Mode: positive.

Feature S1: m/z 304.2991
58.0650 35 C3H8N+
91.0541 100 C7H7+
212.2365 25 C14H30N+
304.2995 52 precursor
Assignment: [M]+ of C21H38N: Benzododecinium, CCCCCCCCCCCC[N+](C)(C)Cc1ccccc1, or an isomer much like it. Likely class: Benzene and substituted derivatives. (p = 0.97). Retention time: 337 s. CE 50.
Ranked candidates for C21H38N [M]+: 97% Benzododecinium, CCCCCCCCCCCC[N+](C)(C)Cc1ccccc1; 3% other

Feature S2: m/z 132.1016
41.0385 1
44.0494 7 C2H6N+
58.0649 1
69.0698 14 C5H9+
86.0963 100 C5H12N+
132.1017 6 precursor
Assignment: Composition C6H14NO2+; not identified further. Likely class: Carboxylic acids and derivatives. (p = 1.00). Retention time: 339 s. CE 50.

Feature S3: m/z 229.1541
58.0650 16 C3H8N+
60.0807 14 C3H10N+
70.0651 64 C4H8N+
114.0547 9 C5H8NO2+
142.0860 38 C7H12NO2+
229.1542 100 precursor
Assignment: Ion C11H21N2O3+, likely [M+H]+ of C11H20N2O3; structure open. (p = 0.78). Retention time: 338 s. CE 50.

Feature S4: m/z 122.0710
42.0337 53 C2H4N+
54.0338 9 C3H4N+
80.0495 8 C5H6N+
81.0446 66 C4H5N2+
122.0712 100 precursor
Assignment: Composition C6H8N3+; not identified further. Possibly formed in the source. (p = 1.00). Retention time: 335 s. CE 50.

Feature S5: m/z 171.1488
46.0651 67 C2H8N+
55.0540 23 C4H7+
72.0442 100 C3H6NO+
83.0854 21 C6H11+ (piece *C1CCCCC1)
89.0711 40 C3H9N2O+
95.0413 23
171.1499 48 precursor
Assignment: [M+H]+ of C9H18N2O: 3-Cyclohexyl-1,1-dimethylurea, CN(C)C(=O)NC1CCCCC1. Likely class: Organic carbonic acids and derivatives. (p = 0.92). Retention time: 338 s. CE 50.
Ranked candidates for C9H18N2O [M+H]+: 92% 3-Cyclohexyl-1,1-dimethylurea, CN(C)C(=O)NC1CCCCC1; 8% other

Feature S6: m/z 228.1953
55.0543 50 C4H7+
57.0700 42 C4H9+
65.9807 41
95.0853 100 C7H11+
109.1011 37 C8H13+
221.0853 42
Assignment: Composition C13H26NO2+; not identified further. (p = 1.00). Retention time: 333 s. CE 50.

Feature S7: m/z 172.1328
58.0651 19 C3H8N+
64.0116 7
67.0544 16 C5H7+
109.1015 11 C8H13+
126.1012 12
172.1330 100 precursor
Assignment: Composition C9H18NO2+; not identified further. (p = 0.98). Retention time: 335 s. CE 50.

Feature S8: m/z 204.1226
57.0337 2 C3H5O+
60.0808 9 C3H10N+ protonated trimethylamine
85.0283 100 C4H5O2+ acylcarnitine marker
144.1017 3 C7H14NO2+
145.0497 5 C6H9O4+
158.0623 2
195.0881 2
204.1225 12 precursor
Assignment: C9H17NO4, seen as [M+H]+. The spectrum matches Acetylcarnitine, CC(=O)OC(CC(=O)[O-])C[N+](C)(C)C (MSI level 2). (Lipids and lipid-like molecules / Fatty Acyls). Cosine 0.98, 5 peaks. Retention time: 335 s. CE 50.

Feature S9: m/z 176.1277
43.0178 9 C2H3O+
60.0806 66 C3H10N+
71.0493 17 C4H7O+
75.0440 11 C3H7O2+
85.0282 99 C4H5O2+
117.0546 39 C5H9O3+
131.0683 15
133.0479 12
159.0628 23
176.1275 100 precursor
Assignment: Composition C8H18NO3+; not identified further. (p = 1.00). Retention time: 337 s. CE 50.

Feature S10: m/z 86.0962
41.0385 10 C3H5+
42.0337 2
44.0494 48 C2H6N+
57.0572 7
58.0650 3 C3H8N+
62.0055 1
69.0698 51 C5H9+
86.0963 100 precursor
Assignment: Composition C5H12N+; not identified further. (p = 1.00). Retention time: 341 s. CE 50.

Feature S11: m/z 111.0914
70.0651 16 C4H8N+
76.9584 3
94.0073 3
111.0915 100 precursor
Assignment: Composition C6H11N2+; not identified further. (p = 0.99). Retention time: 332 s. CE 50.

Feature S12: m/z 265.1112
80.0493 1 C5H6N+
81.0446 15 C4H5N2+
113.0294 1
122.0711 100 C6H8N3+ (piece *Cc1cnc(C)[nH]c1=N)
126.0370 1 C6H8NS+
144.0476 26 C6H10NOS+
Assignment: C12H17N4OS, seen as [M]+. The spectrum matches Thiamine, Cc1ncc(C[n+]2csc(CCO)c2C)c(=N)[nH]1 (MSI level 2). Class: Diazines. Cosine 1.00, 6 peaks. Retention time: 334 s. CE 50.

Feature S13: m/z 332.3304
57.0697 1
58.0650 44 C3H8N+
91.0541 100 C7H7+
240.2683 22 C16H34N+
332.3309 53 precursor
Assignment: [M]+ of C23H42N: Benzyl-dimethyl-tetradecylammonium, CCCCCCCCCCCCCC[N+](C)(C)Cc1ccccc1, or an isomer much like it. Likely class: Benzene and substituted derivatives. (p = 0.96). Retention time: 336 s. CE 50.
Ranked candidates for C23H42N [M]+: 96% Benzyl-dimethyl-tetradecylammonium, CCCCCCCCCCCCCC[N+](C)(C)Cc1ccccc1; 4% other

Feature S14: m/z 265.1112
81.0446 20 C4H5N2+
82.0483 9
113.0294 3
114.0376 3
122.0711 100 C6H8N3+ (piece *Cc1cnc(C)[nH]c1=N)
123.0751 76
144.0475 32 C6H10NOS+
145.0507 24 C7H5N4+
Assignment: Putatively Thiamine (C12H17N4OS, [M]+): c1(C[n+]2csc(CCO)c2C)cnc(C)[nH]c1=N. (Organoheterocyclic compounds / Diazines). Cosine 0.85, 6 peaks. Retention time: 339 s. CE 50.

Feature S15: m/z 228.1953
51.9596 54
81.0699 63 C6H9+
95.0859 100 C7H11+
Assignment: Composition C13H26NO2+; not identified further. (p = 1.00). Retention time: 339 s. CE 50.

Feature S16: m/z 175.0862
70.0395 7
130.0650 87 C9H8N+
132.0441 97 C8H6NO+
157.0764 32 C10H9N2+
158.0597 100 C10H8NO+
175.0864 29 precursor
Assignment: Composition C10H11N2O+; not identified further. Possibly formed in the source. (p = 0.99). Retention time: 339 s. CE 50.

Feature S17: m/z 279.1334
58.0652 19 C3H8N+
60.0808 38 C3H10N+
76.8794 13
146.0602 47 C9H8NO+
148.0394 100 C8H6NO2+
201.0459 13
220.0591 28
279.1341 32 precursor
Assignment: Best ion formula, uncertain: C14H19N2O4+. (p = 0.83). Retention time: 335 s. CE 50.

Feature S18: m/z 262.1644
59.0491 11 C3H7O+
60.0808 5 C3H10N+
85.0283 100 C4H5O2+
145.0504 4 C6H9O4+
262.1637 18 precursor
Assignment: Composition C12H24NO5+; not identified further. Likely class: Fatty Acyls. (p = 1.00). Retention time: 334 s. CE 50.

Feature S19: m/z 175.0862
130.0650 83 C9H8N+
132.0443 100 C8H6NO+
157.0754 27 C10H9N2+
158.0599 88 C10H8NO+
175.0864 25 precursor
Assignment: Composition C10H11N2O+; not identified further. Possibly formed in the source. (p = 0.99). Retention time: 334 s. CE 50.

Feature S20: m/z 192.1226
45.0336 45 C2H5O+
60.0809 27 C3H10N+
146.1166 24 C7H16NO2+
192.1226 100 precursor
Assignment: Composition C8H18NO4+; not identified further. (p = 1.00). Retention time: 340 s. CE 50.

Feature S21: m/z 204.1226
57.0335 3 C3H5O+
60.0805 12 C3H10N+ protonated trimethylamine
85.0283 100 C4H5O2+ acylcarnitine marker
85.8686 2
144.1030 4
145.0502 5 C6H9O4+
204.1224 13 precursor
Assignment: Putatively Acetylcarnitine (C9H17NO4, [M+H]+): CC(=O)OC(CC(=O)[O-])C[N+](C)(C)C In shorthand, CAR 2:0. (Lipids and lipid-like molecules > Fatty Acyls). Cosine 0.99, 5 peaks. Retention time: 340 s. CE 50.

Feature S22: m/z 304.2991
58.0650 39 C3H8N+
91.0541 100 C7H7+
212.2370 24 C14H30N+
304.2992 58 precursor
Assignment: [M]+ of C21H38N: Benzododecinium, CCCCCCCCCCCC[N+](C)(C)Cc1ccccc1, or an isomer much like it. Likely class: Benzene and substituted derivatives. (p = 0.97). Retention time: 333 s. CE 50.
Ranked candidates for C21H38N [M]+: 97% Benzododecinium, CCCCCCCCCCCC[N+](C)(C)Cc1ccccc1; 3% other

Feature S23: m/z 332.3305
57.0700 1
58.0650 39 C3H8N+
91.0540 100 C7H7+
240.2685 22 C16H34N+
332.3305 63 precursor
Assignment: [M]+ of C23H42N: Benzyl-dimethyl-tetradecylammonium, CCCCCCCCCCCCCC[N+](C)(C)Cc1ccccc1, or an isomer much like it. Likely class: Benzene and substituted derivatives. (p = 0.96). Retention time: 332 s. CE 50.
Ranked candidates for C23H42N [M]+: 96% Benzyl-dimethyl-tetradecylammonium, CCCCCCCCCCCCCC[N+](C)(C)Cc1ccccc1; 4% other

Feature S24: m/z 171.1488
46.0650 100 C2H8N+
46.9422 18
50.9356 18
55.0541 27 C4H7+
72.0445 63 C3H6NO+
81.8962 21
89.0709 47 C3H9N2O+
171.1504 30 precursor
Assignment: Ion C9H19N2O+, likely [M+H]+ of C9H18N2O; structure open. Likely class: Organic carbonic acids and derivatives. (p = 0.97). Retention time: 334 s. CE 50.
Ranked candidates for C9H18N2O [M+H]+: 30% 3-Cyclohexyl-1,1-dimethylurea, CN(C)C(=O)NC1CCCCC1; 70% other

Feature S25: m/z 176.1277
60.0804 60 C3H10N+
85.0283 84 C4H5O2+
117.0545 32 C5H9O3+
159.0633 21
176.1275 100 precursor
Assignment: Composition C8H18NO3+; not identified further. (p = 1.00). Retention time: 333 s. CE 50.

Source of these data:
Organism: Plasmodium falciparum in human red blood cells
MS platform: Thermo Orbitrap Exploris 240
Material: red blood cells
Health: infected
Strain: PfD7-GFP
Time: 12 h
Dose: 41 µM
This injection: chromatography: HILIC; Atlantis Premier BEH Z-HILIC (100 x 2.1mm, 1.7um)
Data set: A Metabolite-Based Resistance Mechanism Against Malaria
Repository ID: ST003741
